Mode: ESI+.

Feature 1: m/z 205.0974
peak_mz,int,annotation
188.0707,100,C11H10NO2+ (NH3 lost)
146.0602,81,C9H8NO+ (C2H5NO lost)
144.0808,12,C10H10N+ (CH3NO2 lost)
159.0920,9,C10H11N2+ (CH2O2 lost)
118.0652,8,C8H8N+ (C3H5NO2 lost)
147.0633,5,
132.0805,5,C9H10N+ (C2H3NO2 lost)
91.8703,3,
170.0593,3,C11H8NO+ (H2O + NH3 lost)
91.8654,3,
85.0286,3,
Call: Neutral formula C11H12N2O2 ([M+H]+); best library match Tryptophan, SMILES NC(Cc1c[nH]c2ccccc12)C(=O)O. The isomer O=C(O)CNCc1c[nH]c2ccccc12 fits about as well. Class: Organoheterocyclic compounds / Indoles and derivatives. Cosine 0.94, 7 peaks. Elutes at 0.9 min.

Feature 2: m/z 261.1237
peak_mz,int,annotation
136.0759,100,C8H10NO+ tyrosine immonium
70.0655,96,C4H8N+ pyrrolinium (proline/pyrrolidine immonium)
261.1234,82,C14H17N2O3+ precursor
107.0492,32,C7H7O+ hydroxybenzyl
155.0817,22,C7H11N2O2+ (*C1N=C(O)C2CCCN2C1=O)
98.0599,16,C5H8NO+
233.1281,12,C13H17N2O2+ (CO lost)
113.0712,6,C5H9N2O+
154.0742,6,
147.0440,5,C9H7O2+
188.1071,5,C12H14NO+ (C2H3NO2 lost)
80.9746,3,
Call: C14H16N2O3, seen as [M+H]+. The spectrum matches cyclo(tyrosyl-prolyl), O=C1C(Cc2ccc(O)cc2)N=C(O)C2CCCN12 (MSI level 2). Belongs to Carboxylic acids and derivatives. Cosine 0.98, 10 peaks. Elutes at 1.8 min.

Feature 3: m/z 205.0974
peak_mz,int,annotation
188.0708,100,C11H10NO2+ (NH3 lost)
146.0602,87,C9H8NO+ (C2H5NO lost)
144.0810,14,C10H10N+ (CH3NO2 lost)
118.0652,10,C8H8N+ (C3H5NO2 lost)
159.0919,9,C10H11N2+ (CH2O2 lost)
170.0603,5,C11H8NO+ (H2O + NH3 lost)
132.0809,5,C9H10N+ (C2H3NO2 lost)
189.0742,5,
Call: Neutral formula C11H12N2O2 ([M+H]+); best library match Tryptophan, SMILES C(=O)(O)C(N)Cc1c[nH]c2ccccc12. Ambiguous: O=C(O)CNCc1c[nH]c2ccccc12 fits too. Compound class: Indoles and derivatives. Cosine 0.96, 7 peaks. Elutes at 3.3 min.

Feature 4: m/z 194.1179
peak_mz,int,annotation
194.1178,100,C11H16NO2+ precursor
135.0442,76,C8H7O2+ (C3H9N lost)
58.0657,26,C3H8N+
136.0471,3,
93.9741,3,
74.0244,3,
89.0931,3,
73.9180,2,
54.0540,2,
Call: C11H16NO2+; most likely C11H15NO2 as [M+H]+. No structure assigned. (p = 0.95). Elutes at 8.8 min.
Ranked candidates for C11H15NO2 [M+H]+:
  1,3-Benzodioxolylbutanamine, CCC(N)Cc1ccc2c(c1)OCO2, p=14%
  not listed, p=86%

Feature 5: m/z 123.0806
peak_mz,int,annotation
123.0807,100,C8H11O+ precursor
81.0701,4,C6H9+ (C2H2O lost)
95.0858,3,C7H11+ (CO lost)
108.9917,2,
121.1539,1,
56.9985,1,
Call: The ion is C8H11O+. (p = 0.99). Elutes at 11.4 min.
Ranked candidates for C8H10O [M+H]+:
  5-methylhept-4-en-6-yn-2-one, C#CC(C)=CCC(C)=O, p=6%
  4,4-dimethyl-5-methylidenecyclopent-2-en-1-one, C=C1C(=O)C=CC1(C)C, p=3%
  3-cyclopent-3-en-1-ylidenepropanal, O=CCC=C1CC=CC1, p=3%
  not listed, p=88%

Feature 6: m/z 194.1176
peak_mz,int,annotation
194.1177,100,C11H16NO2+ precursor
135.0441,65,C8H7O2+ (C3H9N lost)
58.0657,24,C3H8N+
84.9598,22,
188.9249,19,
170.9143,8,
170.9732,5,
111.9685,5,
141.9705,4,
102.9707,3,
153.0268,3,
Call: The ion is C11H16NO2+. (p = 1.00). Elutes at 12.4 min.
Ranked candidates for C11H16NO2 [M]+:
  (4-carboxyphenyl)methyl-trimethylazanium, C[N+](C)(C)Cc1ccc(C(=O)O)cc1, p=31%
  (3-carboxyphenyl)methyl-trimethylazanium, C[N+](C)(C)Cc1cccc(C(=O)O)c1, p=5%
  not listed, p=64%

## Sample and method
Organism or sample type: Pseudomonas psychrophila
Instrument: Q Exactive
Preparation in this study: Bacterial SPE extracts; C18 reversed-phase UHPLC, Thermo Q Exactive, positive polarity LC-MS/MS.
This injection: method: C18 RP, positive, Q Exactive
Study: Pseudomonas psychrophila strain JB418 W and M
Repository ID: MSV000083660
